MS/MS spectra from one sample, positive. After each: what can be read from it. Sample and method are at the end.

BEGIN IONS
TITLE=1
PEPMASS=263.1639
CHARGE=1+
149.0961 100 C10H13O+ (loss of C6H10O2)
263.1634 17 precursor
189.1274 15 C13H17O+ (loss of C3H6O2)
95.0496 13 C6H7O+ (loss of C10H16O2)
203.1431 9 C14H19O+ (loss of C2H4O2)
175.1481 8 C13H19+ (loss of C3H4O3)
127.0755 7 C7H11O2+ (loss of C9H12O)
231.1378 5 C15H19O2+ (loss of CH4O)
137.0961 4 C9H13O+ (loss of C7H10O2)
187.1117 4
119.0858 4
185.1324 4
121.1014 3
133.1013 3
93.0704 3
131.0856 3
245.1536 3
161.0961 3
END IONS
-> Likely formula C16H22O3 ([M+H]+, ion C16H23O3+). Observed at 8.4 min.

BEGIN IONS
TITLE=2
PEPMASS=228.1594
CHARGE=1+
95.0861 100 C7H11+ (loss of C5H11NO3)
111.1172 74 C8H15+ (loss of C4H7NO3)
93.0704 32 C7H9+ (loss of C5H13NO3)
121.1015 29 C9H13+ (loss of C3H9NO3)
139.1118 23 C9H15O+ (loss of C3H7NO2)
81.0705 15 C6H9+ (loss of C6H13NO3)
79.0549 10 C6H7+ (loss of C6H15NO3)
228.1594 9 precursor
196.1333 9 C11H18NO2+ (loss of CH4O)
90.0556 6 C3H8NO2+ (loss of C9H14O)
83.0497 6 C5H7O+ (loss of C7H15NO2)
97.0653 4
168.1383 3
97.1016 3
210.1494 2
83.0861 2
91.0546 1
182.1542 1
END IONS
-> The ion is C12H22NO3+. Observed at 8.5 min.

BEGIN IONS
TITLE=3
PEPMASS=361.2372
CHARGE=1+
131.0856 100 C10H11+
93.0703 98 C7H9+
91.0547 98 C7H7+
157.1012 97 C12H13+
119.0857 92 C9H11+
329.1749 88
81.0705 86 C6H9+
105.0702 85 C8H9+
145.1012 82 C11H13+
143.0857 79 C11H11+
117.0701 76 C9H9+
133.1012 75 C10H13+
169.1011 74 C13H13+ (loss of C9H20O4)
95.0860 69 C7H11+
129.0700 69 C10H9+
79.0548 69 C6H7+
269.1534 65
171.1168 65 C13H15+ (loss of C9H18O4)
END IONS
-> The ion is C22H33O4+. Observed at 8.4 min.

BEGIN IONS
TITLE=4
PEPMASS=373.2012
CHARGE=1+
373.2002 100 precursor
309.1488 95 C20H21O3+ (loss of C2H8O2)
299.1643 79 C19H23O3+ (loss of C3H6O2)
281.1536 76 C19H21O2+ (loss of C3H8O3)
267.1379 54 C18H19O2+ (loss of C4H10O3)
93.0704 52 C7H9+
79.0549 51 C6H7+
81.0705 46 C6H9+
341.1748 46 C21H25O4+ (loss of CH4O)
131.0858 45 C10H11+
239.1430 45 C17H19O+ (loss of C5H10O4)
91.0547 44 C7H7+
105.0703 41 C8H9+
119.0858 40 C9H11+
115.0870 39
199.1118 37 C14H15O+ (loss of C8H14O4)
149.0962 36 C10H13O+
121.1016 35 C9H13+
END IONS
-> The ion is C22H29O5+. Observed at 8.8 min.

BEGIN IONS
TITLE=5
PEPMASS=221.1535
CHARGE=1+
147.1168 100 C11H15+ (loss of C3H6O2)
221.1535 78 precursor
189.1274 75 C13H17O+ (loss of CH4O)
163.1117 61 C11H15O+ (loss of C3H6O)
121.1014 57 C9H13+ (loss of C5H8O2)
165.0910 46 C10H13O2+ (loss of C4H8)
123.0807 35 C8H11O+ (loss of C6H10O)
119.0858 15 C9H11+ (loss of C5H10O2)
161.0961 15 C11H13O+ (loss of C3H8O)
105.0703 13 C8H9+ (loss of C6H12O2)
189.0915 10
147.0805 8 C10H11O+ (loss of C4H10O)
145.1012 8 C11H13+ (loss of C3H8O2)
161.1326 8 C12H17+ (loss of C2H4O2)
133.1012 8 C10H13+ (loss of C4H8O2)
143.0855 7 C11H11+ (loss of C3H10O2)
133.0648 6 C9H9O+ (loss of C5H12O)
171.1167 6 C13H15+ (loss of CH6O2)
END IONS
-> The ion is C14H21O2+. Observed at 8.8 min.

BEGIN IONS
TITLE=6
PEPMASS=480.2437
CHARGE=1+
155.0703 100 C8H11O3+
259.1176 56 C12H19O6+
119.0705 51 C5H11O3+
87.0446 49 C4H7O2+
173.0809 37 C8H13O4+
205.1071 19 C9H17O5+
345.1545 19 C16H25O8+ (loss of C5H13NO3)
291.1437 18 C13H23O7+ (loss of C8H15NO4)
191.0914 12 C8H15O5+
241.1065 7 C12H17O5+
377.1807 5 C17H29O9+ (loss of C4H9NO2)
101.0602 5 C5H9O2+
105.0551 4
448.3033 2
431.1960 1
447.3463 1
105.0702 1
109.0653 1
END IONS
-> Likely formula C21H34O11 ([M+NH4]+, ion C21H38NO11+). Observed at 8.6 min.
Ranked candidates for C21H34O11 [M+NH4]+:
  COC(=O)CC(C)OC(=O)CC(C)OC(=O)CC(C)OC(=O)CC(C)OC(=O)CC(C)O (in silico), p=0.18
  something else, p=0.82

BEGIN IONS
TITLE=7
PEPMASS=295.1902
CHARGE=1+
137.0598 100 C8H9O2+ (loss of C9H18O2)
277.1798 34 C17H25O3+ (loss of H2O)
295.1902 19 precursor
111.0444 14 C6H7O2+ (loss of C11H20O2)
231.1743 13 C16H23O+ (loss of CH2O2 + H2O)
249.1849 11 C16H25O2+ (loss of CH2O2)
81.0705 11 C6H9+
203.1794 9 C15H23+ (loss of C2H4O4)
161.0961 8 C11H13O+ (loss of C6H14O3)
175.1118 7 C12H15O+ (loss of C5H12O3)
147.1168 7 C11H15+ (loss of C6H12O4)
109.0651 6 C7H9O+ (loss of C10H18O3)
135.1169 5 C10H15+ (loss of C7H12O4)
95.0860 5 C7H11+
121.1014 5 C9H13+ (loss of C8H14O4)
149.0961 5 C10H13O+ (loss of C7H14O3)
133.1012 5 C10H13+ (loss of C7H14O4)
107.0859 5 C8H11+ (loss of C9H16O4)
END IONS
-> The ion is C17H27O4+. Observed at 8.8 min.

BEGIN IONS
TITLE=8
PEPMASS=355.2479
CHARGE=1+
81.0705 100 C6H9+
95.0861 96 C7H11+
107.0859 84 C8H11+
145.1013 79 C11H13+
93.0704 69 C7H9+
79.0549 69 C6H7+
131.0857 64 C10H11+
121.1015 64 C9H13+
105.0703 63 C8H9+
149.0962 60 C10H13O+
147.1169 53 C11H15+
91.0548 50 C7H7+
119.0858 49 C9H11+
133.1013 44 C10H13+
159.1169 43 C12H15+ (loss of C8H20O5)
123.0807 39 C8H11O+
163.1118 33 C11H15O+ (loss of C9H20O4)
109.0652 28 C7H9O+
END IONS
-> Likely formula C20H34O5 ([M+H]+, ion C20H35O5+). Observed at 8.6 min.

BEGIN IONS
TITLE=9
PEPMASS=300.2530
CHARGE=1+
104.1074 100 C5H14NO+ (loss of C12H20O2)
282.2426 51 C17H32NO2+ (loss of H2O)
300.2533 35 precursor
86.0969 28 C5H12N+
112.0760 26 C6H10NO+ (loss of C11H24O2)
87.0810 16 C5H11O+
95.0860 16 C7H11+
81.0704 7 C6H9+
161.1324 6 C12H17+ (loss of C5H17NO3)
264.2320 6 C17H30NO+ (loss of 2 H2O)
119.0857 4
133.1012 3
130.0863 2
109.1015 2
83.0861 2
93.0704 2
105.0701 2
84.0813 2
END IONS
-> Likely formula C17H33NO3 ([M+H]+, ion C17H34NO3+). Observed at 8.4 min.

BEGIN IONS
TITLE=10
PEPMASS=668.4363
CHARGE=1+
668.4400 100 precursor
88.0399 31 C3H6NO2+
86.0970 16 C5H12N+
650.4257 15 C36H60NO9+ (loss of H2O)
107.0858 13 C8H11+
298.2015 12 C16H28NO4+
121.1013 12 C9H13+
93.0705 12 C7H9+
111.0807 10 C7H11O+
119.0860 9 C9H11+
133.1015 9 C10H13+
116.0709 8 C5H10NO2+
81.0706 8 C6H9+
155.1065 8 C9H15O2+
85.0654 8 C5H9O+
147.1169 8 C11H15+
280.1909 8 C16H26NO3+
95.0860 8 C7H11+
END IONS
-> The ion is C36H62NO10+. Observed at 8.3 min.

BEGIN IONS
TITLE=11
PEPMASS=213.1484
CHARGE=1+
195.1380 100 C12H19O2+ (loss of H2O)
125.0599 28 C7H9O2+ (loss of C5H12O)
121.1014 25 C9H13+ (loss of C3H8O3)
139.0754 23 C8H11O2+ (loss of C4H10O)
213.1477 22 precursor
83.0861 21 C6H11+ (loss of C6H10O3)
139.1117 17 C9H15O+ (loss of C3H6O2)
127.0755 14 C7H11O2+ (loss of C5H10O)
149.1325 14
93.0704 14 C7H9+ (loss of C5H12O3)
167.1431 12
177.1273 12 C12H17O+ (loss of 2 H2O)
97.0653 11 C6H9O+ (loss of C6H12O2)
111.0807 11 C7H11O+ (loss of C5H10O2)
107.0859 11 C8H11+ (loss of C4H10O3)
95.0860 10 C7H11+ (loss of C5H10O3)
83.0133 10
81.0705 8 C6H9+ (loss of C6H12O3)
END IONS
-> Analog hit: 3-hydroxylauric acid | CCCCCCCCCC(O)CC(=O)O | [M+H-H2O]+ | delta +13.9793 | +O -H2. Ion formula C12H21O3+. Treat the relationship as a lead only. Observed at 8.6 min.

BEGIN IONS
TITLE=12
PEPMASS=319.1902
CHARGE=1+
81.0705 100 C6H9+
109.0652 64 C7H9O+
319.1903 57 precursor
79.0549 41 C6H7+
117.0702 39 C9H9+
131.0856 38 C10H11+ (loss of C9H16O4)
105.0703 36 C8H9+
107.0859 34 C8H11+
93.0704 33 C7H9+
173.0963 31 C12H13O+ (loss of C7H14O3)
91.0548 30 C7H7+
145.1012 30 C11H13+ (loss of C8H14O4)
269.1541 29 C18H21O2+ (loss of CH6O2)
121.0651 28 C8H9O+ (loss of C11H18O3)
227.1430 27 C16H19O+ (loss of C3H8O3)
301.1802 27 C19H25O3+ (loss of H2O)
133.0649 27 C9H9O+ (loss of C10H18O3)
147.0805 27 C10H11O+ (loss of C9H16O3)
END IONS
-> The ion is C19H27O4+. Observed at 8.7 min.

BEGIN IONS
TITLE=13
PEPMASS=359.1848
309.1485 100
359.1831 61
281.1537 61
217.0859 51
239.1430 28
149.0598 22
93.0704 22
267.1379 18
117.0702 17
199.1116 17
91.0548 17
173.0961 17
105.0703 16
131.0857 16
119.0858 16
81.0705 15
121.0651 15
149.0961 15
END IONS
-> No annotation. Observed at 8.7 min.

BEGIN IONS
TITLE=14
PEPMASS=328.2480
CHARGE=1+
158.1175 100 C8H16NO2+ (loss of C10H18O2)
176.1280 44 C8H18NO3+ (loss of C10H16O)
328.2480 32 precursor
140.1069 30 C8H14NO+ (loss of C10H20O3)
310.2372 12 C18H32NO3+ (loss of H2O)
95.0860 5
81.0704 5
123.0806 5 C8H11O+
141.0910 4
99.0808 4
98.0604 3
98.0968 3
135.1168 3 C10H15+ (loss of C8H19NO4)
84.0449 2
107.0858 2 C8H11+
93.0704 2
112.1124 1 C7H14N+
END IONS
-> Level 2: C18H33NO4 | [M+H]+ | CC(C)CC1NC(=O)CCCCCCCC(C)OC(=O)CC1O. Observed at 8.8 min.

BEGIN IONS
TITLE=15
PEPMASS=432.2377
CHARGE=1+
397.2011 100 C24H29O5+ (loss of H2O + NH3)
227.1067 47 C15H15O2+
133.0649 45 C9H9O+
121.0650 28 C8H9O+
105.0703 27 C8H9+
379.1905 25 C24H27O4+ (loss of 2 H2O + NH3)
245.1171 24 C15H17O3+ (loss of C9H17NO3)
263.1278 23 C15H19O4+ (loss of C9H15NO2)
145.0650 22 C10H9O+
133.1013 22 C10H13+
243.1014 20 C15H15O3+ (loss of C9H19NO3)
432.2413 19 precursor
368.1523 18
107.0859 18 C8H11+
171.0803 16 C12H11O+
95.0496 16 C6H7O+
91.0548 16 C7H7+
361.1792 16 C24H25O3+ (loss of H9NO3)
END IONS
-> Likely formula C24H30O6 ([M+NH4]+, ion C24H34NO6+). Observed at 8.7 min.

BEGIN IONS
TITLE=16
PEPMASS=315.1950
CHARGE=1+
315.1959 100 precursor
157.1012 56 C12H13+ (loss of C8H14O3)
297.1855 37 C20H25O2+ (loss of H2O)
143.0706 36 C7H11O3+ (loss of C13H16)
115.0757 33 C6H11O2+
107.0859 31 C8H11+
131.0857 30 C10H11+ (loss of C10H16O3)
119.0858 28 C9H11+ (loss of C11H16O3)
93.0704 27 C7H9+
105.0703 24 C8H9+
135.0806 24 C9H11O+ (loss of C11H16O2)
91.0547 24 C7H7+
81.0705 23 C6H9+
145.1012 23 C11H13+ (loss of C9H14O3)
111.0809 23 C7H11O+
95.0860 22 C7H11+
133.1014 22 C10H13+ (loss of C10H14O3)
143.0858 22 C11H11+ (loss of C9H16O3)
END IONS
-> The ion is C20H27O3+. Observed at 8.7 min.

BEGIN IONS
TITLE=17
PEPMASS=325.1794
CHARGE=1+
293.1538 100 C20H21O2+ (loss of CH4O)
265.1621 48
223.1491 40 C17H19+ (loss of C4H6O3)
81.0705 37 C6H9+
93.0704 34 C7H9+
119.0858 34 C9H11+
105.0703 32 C8H9+
145.1012 32 C11H13+ (loss of C10H12O3)
121.1015 31 C9H13+
109.0651 31 C7H9O+
265.0811 29
107.0859 29 C8H11+
123.0808 29 C8H11O+
95.0861 29 C7H11+
169.1015 28 C13H13+ (loss of C8H12O3)
133.1014 28 C10H13+ (loss of C11H12O3)
131.0857 28 C10H11+ (loss of C11H14O3)
79.0549 27 C6H7+
END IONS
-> The ion is C21H25O3+. Another ion of the same compound would help confirm this. Observed at 8.7 min.

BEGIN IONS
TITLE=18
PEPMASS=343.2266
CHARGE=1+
169.1012 100 C13H13+ (loss of C9H18O3)
131.0856 97 C10H11+
97.0653 96 C6H9O+
325.2159 90 C22H29O2+ (loss of H2O)
117.0702 86 C9H9+
343.2272 85 precursor
143.0856 84 C11H11+
91.0547 82 C7H7+
129.0700 79 C10H9+
81.0705 74 C6H9+
145.1012 69 C11H13+ (loss of C11H18O3)
213.1273 69 C15H17O+ (loss of C7H14O2)
171.1168 68 C13H15+ (loss of C9H16O3)
195.1170 68 C15H15+ (loss of C7H16O3)
93.0704 66 C7H9+
141.0699 65 C11H9+
157.1012 58 C12H13+ (loss of C10H18O3)
105.0703 58 C8H9+
END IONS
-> The ion is C22H31O3+. Observed at 8.4 min.

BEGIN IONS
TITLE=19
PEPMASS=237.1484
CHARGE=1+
177.1275 100 C12H17O+ (loss of C2H4O2)
159.1169 59 C12H15+ (loss of C2H6O3)
205.1224 46 C13H17O2+ (loss of CH4O)
223.1329 37
237.1480 33 precursor
163.1118 20 C11H15O+ (loss of C3H6O2)
95.0861 19 C7H11+ (loss of C7H10O3)
219.1380 10 C14H19O2+ (loss of H2O)
121.1014 9 C9H13+ (loss of C5H8O3)
107.0859 9 C8H11+ (loss of C6H10O3)
135.1169 9 C10H15+ (loss of C4H6O3)
145.1013 8 C11H13+ (loss of C3H8O3)
93.0704 8 C7H9+ (loss of C7H12O3)
121.0650 7 C8H9O+ (loss of C6H12O2)
177.0925 7
149.1325 7 C11H17+ (loss of C3H4O3)
131.0857 7 C10H11+ (loss of C4H10O3)
119.0858 7 C9H11+ (loss of C5H10O3)
END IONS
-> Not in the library, but it fragments like Methyl jasmonate (CCC=CCC1C(=O)CCC1CC(=O)OC) offset by +12.0000 = +C. That gives C14H20O3 ([M+H]+). The scaffold is a hypothesis. Observed at 8.8 min.

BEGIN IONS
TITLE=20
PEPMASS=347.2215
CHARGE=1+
105.0703 100 C8H9+
135.0805 97 C9H11O+
329.1750 88
81.0705 83 C6H9+
157.1012 80 C12H13+ (loss of C9H18O4)
119.0859 78 C9H11+
133.1012 75 C10H13+
91.0548 72 C7H7+
107.0859 71 C8H11+
93.0704 71 C7H9+
131.0856 69 C10H11+
347.2225 66 precursor
145.1013 66 C11H13+
109.0652 65 C7H9O+
79.0549 65 C6H7+
143.0856 61 C11H11+
203.1069 59 C13H15O2+ (loss of C8H16O2)
95.0860 58 C7H11+
END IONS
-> The ion is C21H31O4+. Observed at 8.3 min.

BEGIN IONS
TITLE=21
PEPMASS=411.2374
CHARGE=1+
181.1223 100 C11H17O2+
163.1118 31 C11H15O+
125.0599 19 C7H9O2+
329.1746 10 C20H25O4+ (loss of C2H10O3)
361.2010 9 C21H29O5+ (loss of CH6O2)
143.0704 7 C7H11O3+
347.1852 6 C20H27O5+ (loss of C2H8O2)
273.1122 5
149.0599 5 C9H9O2+
311.1641 5 C20H23O3+ (loss of C2H12O4)
83.0498 4 C5H7O+
245.1170 4
121.1015 4 C9H13+
115.0757 4 C6H11O2+
287.1637 4
145.1013 3
157.1012 3
123.0807 3
END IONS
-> Likely formula C22H34O7 ([M+H]+, ion C22H35O7+). Observed at 8.4 min.

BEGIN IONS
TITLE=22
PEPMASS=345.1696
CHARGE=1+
287.1277 100 C17H19O4+ (loss of C3H6O)
259.1329 64 C16H19O3+ (loss of C4H6O2)
219.1015 58 C13H15O3+ (loss of C7H10O2)
261.1122 52 C15H17O4+ (loss of C5H8O)
285.1485 52 C18H21O3+ (loss of C2H4O2)
226.2165 42
345.1687 40 precursor
303.1590 36 C18H23O4+ (loss of C2H2O)
233.1172 29 C14H17O3+ (loss of C6H8O2)
257.1536 21 C17H21O2+ (loss of C3H4O3)
173.0961 21 C12H13O+ (loss of C8H12O4)
231.1019 19 C14H15O3+ (loss of C6H10O2)
205.1224 18 C13H17O2+ (loss of C7H8O3)
243.1379 17 C16H19O2+ (loss of C4H6O3)
231.1377 17 C15H19O2+ (loss of C5H6O3)
177.0549 15 C10H9O3+ (loss of C10H16O2)
267.1381 15 C18H19O2+ (loss of C2H6O3)
327.1590 14 C20H23O4+ (loss of H2O)
END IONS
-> The ion is C20H25O5+. Observed at 8.3 min.

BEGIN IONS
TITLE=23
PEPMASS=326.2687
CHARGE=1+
308.2582 100 C19H34NO2+ (loss of H2O)
82.0657 47 C5H8N+
181.1586 42 C12H21O+ (loss of C7H15NO2)
110.0603 25 C6H8NO+
80.0501 16 C5H6N+
94.0656 15 C6H8N+
112.0760 13 C6H10NO+
290.2477 13 C19H32NO+ (loss of 2 H2O)
97.1016 9 C7H13+
81.0705 7 C6H9+
83.0861 7 C6H11+
93.0703 6 C7H9+
326.2683 5 precursor
278.2477 5 C18H32NO+ (loss of CH4O2)
119.0857 5 C9H11+
95.0860 5 C7H11+
91.0547 4
95.0496 4
END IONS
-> The ion is C19H36NO3+. Observed at 8.8 min.

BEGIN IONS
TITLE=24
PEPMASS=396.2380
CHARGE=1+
293.1533 100 C20H21O2+ (loss of CH13NO4)
149.0596 93 C9H9O2+
361.2007 91 C21H29O5+ (loss of H2O + NH3)
311.1638 61 C20H23O3+ (loss of CH11NO3)
379.2114 60 C21H31O6+ (loss of NH3)
191.0701 57 C11H11O3+
325.1796 52 C21H25O3+ (loss of H9NO3)
265.1586 47 C19H21O+ (loss of C2H13NO5)
273.1118 45
287.1277 39
329.1743 37 C20H25O4+ (loss of CH9NO2)
295.1538 35 C16H23O5+ (loss of C5H11NO)
119.0857 33 C9H11+
343.1901 33 C21H27O4+ (loss of 2 H2O + NH3)
255.1013 32
269.1533 32 C18H21O2+ (loss of C3H13NO4)
203.1064 30 C13H15O2+ (loss of C8H19NO4)
221.1165 29 C13H17O3+ (loss of C8H17NO3)
END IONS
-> Likely formula C21H30O6 ([M+NH4]+, ion C21H34NO6+). Observed at 8.6 min.

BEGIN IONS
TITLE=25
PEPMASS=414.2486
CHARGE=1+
181.1224 100 C11H17O2+
163.1118 22 C11H15O+
347.1853 15 C20H27O5+ (loss of CH9NO2)
287.1642 14 C18H23O3+ (loss of C3H13NO4)
125.0599 13 C7H9O2+
365.1965 7 C20H29O6+ (loss of CH7NO)
269.1537 7 C18H21O2+ (loss of C3H15NO5)
109.0652 6 C7H9O+
149.0599 6 C9H9O2+
129.0549 5 C6H9O3+
81.0705 5 C6H9+
315.1589 5 C19H23O4+ (loss of C2H13NO3)
307.1543 5
157.1013 5 C12H13+
93.0704 5 C7H9+
145.1015 4 C11H13+
231.1022 4
217.1224 4 C14H17O2+ (loss of C7H19NO5)
END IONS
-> Likely formula C21H32O7 ([M+NH4]+, ion C21H36NO7+). Observed at 8.8 min.

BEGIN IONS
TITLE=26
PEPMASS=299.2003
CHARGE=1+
299.2006 100 precursor
256.1821 16 C18H24O+•
257.1899 10 C18H25O+ (loss of C2H2O)
229.1223 7 C15H17O2+ (loss of C5H10)
241.1586 5 C17H21O+ (loss of C3H6O)
161.1325 4 C12H17+ (loss of C8H10O2)
109.0651 4 C7H9O+ (loss of C13H18O)
163.0753 3 C10H11O2+ (loss of C10H16)
187.1118 3 C13H15O+ (loss of C7H12O)
243.1380 3 C16H19O2+ (loss of C4H8)
203.1431 3 C14H19O+ (loss of C6H8O)
137.0961 2 C9H13O+ (loss of C11H14O)
135.1169 2 C10H15+ (loss of C10H12O2)
255.1745 2 C18H23O+ (loss of C2H4O)
107.0859 2 C8H11+ (loss of C12H16O2)
145.1012 2 C11H13+ (loss of C9H14O2)
93.0704 2 C7H9+
201.1274 2 C14H17O+ (loss of C6H10O)
END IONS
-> The ion is C20H27O2+. Observed at 8.5 min.

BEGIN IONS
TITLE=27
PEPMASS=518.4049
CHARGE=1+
92.0712 100 C3H10NO2+
446.3632 48 C28H48NO3+ (loss of H8O4)
464.3739 40 C28H50NO4+ (loss of 3 H2O)
95.0861 24 C7H11+
109.1016 19 C8H13+
81.0706 19 C6H9+
107.0860 15 C8H11+
121.1015 14 C9H13+
482.3844 13 C28H52NO5+ (loss of 2 H2O)
123.1171 12 C9H15+
93.0704 12 C7H9+
116.0710 11 C5H10NO2+
119.0859 11 C9H11+
135.1170 10 C10H15+
133.1013 9 C10H13+
105.0704 9 C8H9+
500.3945 9 C28H54NO6+ (loss of H2O)
147.1170 9 C11H15+
END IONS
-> Likely formula C28H55NO7 ([M+H]+, ion C28H56NO7+). Observed at 8.4 min.

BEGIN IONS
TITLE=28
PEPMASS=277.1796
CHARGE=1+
137.0598 100 C8H9O2+ (loss of C9H16O)
277.1798 25 precursor
81.0705 18 C6H9+ (loss of C11H16O3)
111.0443 13 C6H7O2+ (loss of C11H18O)
161.0961 11 C11H13O+ (loss of C6H12O2)
149.0962 11 C10H13O+ (loss of C7H12O2)
109.0652 10 C7H9O+ (loss of C10H16O2)
171.1168 10 C13H15+ (loss of C4H10O3)
231.1742 9 C16H23O+ (loss of CH2O2)
93.0704 9 C7H9+ (loss of C10H16O3)
175.1119 9 C12H15O+ (loss of C5H10O2)
147.1169 9 C11H15+ (loss of C6H10O3)
121.1014 9 C9H13+ (loss of C8H12O3)
217.1220 9 C14H17O2+ (loss of C3H8O)
107.0859 9 C8H11+ (loss of C9H14O3)
259.1692 8 C17H23O2+ (loss of H2O)
157.1011 8 C12H13+ (loss of C5H12O3)
133.1012 8 C10H13+ (loss of C7H12O3)
END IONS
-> The ion is C17H25O3+. Observed at 8.9 min.

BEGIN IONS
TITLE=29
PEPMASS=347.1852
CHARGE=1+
347.1849 100 precursor
329.1753 60 C20H25O4+ (loss of H2O)
119.0858 47 C9H11+
91.0548 45 C7H7+
93.0704 44 C7H9+
81.0705 43 C6H9+
149.0599 43 C9H9O2+ (loss of C11H18O3)
105.0703 42 C8H9+
191.0703 42 C11H11O3+ (loss of C9H16O2)
145.1012 41 C11H13+
131.0857 40 C10H11+
311.1635 40 C20H23O3+ (loss of 2 H2O)
315.1232 39
171.1169 37 C13H15+ (loss of C7H12O5)
79.0549 35 C6H7+
95.0861 35 C7H11+
133.1014 34 C10H13+
107.0860 34 C8H11+
END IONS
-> The ion is C20H27O5+. Observed at 8.6 min.

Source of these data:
Study organism: Lingulodinium
Mass spectrometer: Q Exactive
Preparation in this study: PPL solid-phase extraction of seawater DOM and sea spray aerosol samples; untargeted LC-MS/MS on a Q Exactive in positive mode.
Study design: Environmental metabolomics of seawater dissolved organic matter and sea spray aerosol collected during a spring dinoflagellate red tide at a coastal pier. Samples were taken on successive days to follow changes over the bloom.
Run details: method: positive mode; material: seawater dissolved organic matter (PPL extracted); setting: coastal pier, red tide bloom
Project: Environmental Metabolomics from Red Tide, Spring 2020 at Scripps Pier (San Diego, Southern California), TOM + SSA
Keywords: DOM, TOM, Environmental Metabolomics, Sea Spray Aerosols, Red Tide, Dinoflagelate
